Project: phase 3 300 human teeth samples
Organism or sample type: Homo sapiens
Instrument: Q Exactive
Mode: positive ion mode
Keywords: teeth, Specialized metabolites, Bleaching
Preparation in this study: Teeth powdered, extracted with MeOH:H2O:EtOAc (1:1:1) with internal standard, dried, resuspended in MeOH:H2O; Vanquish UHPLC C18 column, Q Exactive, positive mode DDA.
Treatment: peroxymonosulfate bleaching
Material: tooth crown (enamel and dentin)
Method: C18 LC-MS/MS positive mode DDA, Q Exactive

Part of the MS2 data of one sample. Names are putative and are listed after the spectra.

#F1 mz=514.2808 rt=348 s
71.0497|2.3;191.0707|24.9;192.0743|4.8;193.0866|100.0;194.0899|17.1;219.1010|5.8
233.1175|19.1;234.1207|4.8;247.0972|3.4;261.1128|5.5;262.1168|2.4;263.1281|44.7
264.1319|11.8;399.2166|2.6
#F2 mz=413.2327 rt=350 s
57.0703|24.9 (C4H9+);85.0650|27.0 (C5H9O+);251.1067|19.7 (C17H15O2+);269.1176|100.0 (C17H17O3+);270.1199|19.3;287.1289|17.6 (C17H19O4+)
311.1640|32.3 (C20H23O3+);325.1776|8.2;326.1858|16.0;367.2271|23.5 (C24H31O3+ (loss of CH2O2));368.2357|48.7 (C24H32O3+•);369.2399|11.6
370.1784|42.1 (C22H26O5+•);413.2302|9.3 (C25H33O5+ (precursor))
#F3 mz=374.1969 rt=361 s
69.0703|6.6 (C5H9+);97.0649|4.6 (C6H9O+);105.0335|21.0 (C7H5O+);109.0647|5.7 (C7H9O+);109.1012|5.1 (C8H13+);113.0596|3.6
123.0814|3.6;163.0755|100.0 (C10H11O2+);164.0788|4.0;169.0862|4.1 (C9H13O3+);237.0757|3.7;273.1123|11.7 (C16H17O4+)
297.1870|5.7;313.1440|5.0 (C19H21O4+ (loss of C2H7NO))
#F4 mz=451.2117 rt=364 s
97.0648|8.7 (C6H9O+);105.0701|28.9 (C8H9+);227.1283|10.2 (C12H19O4+);269.1175|15.0 (C17H17O3+);309.1135|14.8 (C19H17O4+);311.1293|9.0 (C19H19O4+)
325.1078|33.9 (C19H17O5+);326.1522|8.9;339.1231|100.0 (C20H19O5+);367.1171|11.3 (C21H19O6+ (loss of C6H12));381.1696|68.9 (C23H25O5+ (loss of C4H6O));381.2087|23.9
382.1736|14.6;409.1639|15.0 (C24H25O6+ (loss of C3H6))
#F5 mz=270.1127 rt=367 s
69.0702|10.4 (C5H9+);83.0858|6.2 (C6H11+);95.0855|5.4 (C7H11+);109.1013|14.9;113.0599|4.6 (C6H9O2+);123.0418|4.5
123.0808|4.8;123.1172|11.8;124.1208|4.6;149.1323|7.2;242.1174|15.6 (C15H16NO2+ (loss of CO));252.1029|6.5 (C16H14NO2+ (loss of H2O))
255.0894|7.8 (C15H13NO3+•);270.1128|100.0 (C16H16NO3+ (precursor))
#F6 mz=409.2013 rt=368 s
89.0599|18.1;97.0649|7.6 (C6H9O+);105.0702|60.2 (C8H9+);133.0860|6.8;183.1025|18.7 (C10H15O3+);325.1418|9.1
339.1595|11.2 (C21H23O4+ (loss of C4H6O));349.1427|6.5;352.1305|7.5;366.1465|61.5 (C22H22O5+•);367.1537|100.0 (C22H23O5+ (loss of C3H6));368.1568|12.6
381.2076|6.4 (C24H29O4+ (loss of CO));409.2027|22.1 (C25H29O5+ (precursor))
#F7 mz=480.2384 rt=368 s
97.0648|26.4 (C6H9O+);267.1028|20.6 (C17H15O3+);269.1174|13.3 (C17H17O3+);285.1125|43.0 (C17H17O4+);286.1164|14.1;311.1635|12.8
313.1075|100.0 (C18H17O5+);314.1104|31.1;375.1593|30.1 (C24H23O4+);376.1633|13.9;403.1514|20.4;417.2066|22.6 (C27H29O4+ (loss of CH5NO2))
421.1655|31.1 (C25H25O6+ (loss of C3H9N));463.2160|20.7
#F8 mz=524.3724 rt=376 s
60.0813|3.5;86.0966|11.9 (C5H12N+);104.1072|79.2 (C5H14NO+);105.1105|5.9;125.0003|3.3 (C2H6O4P+);184.0738|100.0 (C5H15NO4P+)
185.0773|8.9
#F9 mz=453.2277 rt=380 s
159.0809|35.0 (C11H11O+);177.0910|32.7 (C11H13O2+);219.1381|17.8 (C14H19O2+);259.1339|11.4 (C16H19O3+);263.1283|100.0 (C15H19O4+);341.1398|19.2 (C20H21O5+)
368.1253|34.9 (C21H20O6+•);369.1327|16.9 (C21H21O6+ (loss of C6H12));382.1776|15.7 (C23H26O5+•);383.1864|24.9 (C23H27O5+ (loss of C4H6O));393.1721|11.2 (C24H25O5+ (loss of C3H8O));410.1744|68.0 (C24H26O6+•)
411.1799|58.3 (C24H27O6+ (loss of C3H6));425.2274|10.7
#F10 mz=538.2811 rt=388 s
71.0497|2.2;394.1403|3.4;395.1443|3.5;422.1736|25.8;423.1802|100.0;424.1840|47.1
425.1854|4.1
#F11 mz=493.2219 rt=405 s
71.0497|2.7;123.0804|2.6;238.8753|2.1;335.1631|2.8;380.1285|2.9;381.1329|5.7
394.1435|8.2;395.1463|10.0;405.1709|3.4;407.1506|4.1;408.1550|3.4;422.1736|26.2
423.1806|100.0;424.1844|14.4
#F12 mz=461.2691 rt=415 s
83.0492|22.7 (C5H7O+);105.0699|24.6 (C8H9+);119.0859|57.1 (C9H11+);121.0650|34.7 (C8H9O+);135.0807|98.4 (C9H11O+);149.0966|100.0 (C10H13O+)
175.0760|22.3 (C11H11O2+);177.0914|25.1 (C11H13O2+);241.1224|40.8 (C16H17O2+);251.1070|33.4 (C17H15O2+);269.1173|56.3 (C17H17O3+);312.1718|35.9 (C20H24O3+•)
317.1171|29.4 (C21H17O3+);359.1639|23.3 (C24H23O3+)
#F13 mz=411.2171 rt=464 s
90.9766|6.4;107.9669|6.1;123.0807|5.0;159.0808|12.2 (C11H11O+);163.1117|5.2 (C11H15O+);177.0909|11.5 (C11H13O2+)
191.1076|35.3 (C12H15O2+);221.1177|6.0 (C13H17O3+);231.1013|8.0 (C14H15O3+);246.1253|13.6 (C15H18O3+•);247.1332|100.0 (C15H19O3+);368.1608|12.2
369.1688|5.4;411.2176|49.5 (C25H31O5+ (precursor))

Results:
F1 (514.2808): Unassigned.
F2 (413.2327): Ion formula C25H33O5+; adduct and structure open.
F3 (374.1969): Ion formula C21H28NO5+; adduct and structure open.
F4 (451.2117): Tentative composition C27H31O6+.
F5 (270.1127): Ion C16H16NO3+, likely [M+H]+ of C16H15NO3; structure open.
F6 (409.2013): Tentative composition C25H29O5+.
F7 (480.2384): Ion C28H34NO6+, likely [M+NH4]+ of C28H30O6; structure open.
F8 (524.3724): C26H54NO7P, seen as [M+H]+: LPC 18:0. The spectrum gives chain length, not branching or attachment site. Class: lysophosphatidylcholine.
F9 (453.2277): Ion formula C27H33O6+; adduct and structure open. This ion alone may not settle the call.
F10 (538.2811): Not annotated.
F11 (493.2219): Unassigned.
F12 (461.2691): Tentative composition C30H37O4+.
F13 (411.2171): Level 4: C25H31O5+.
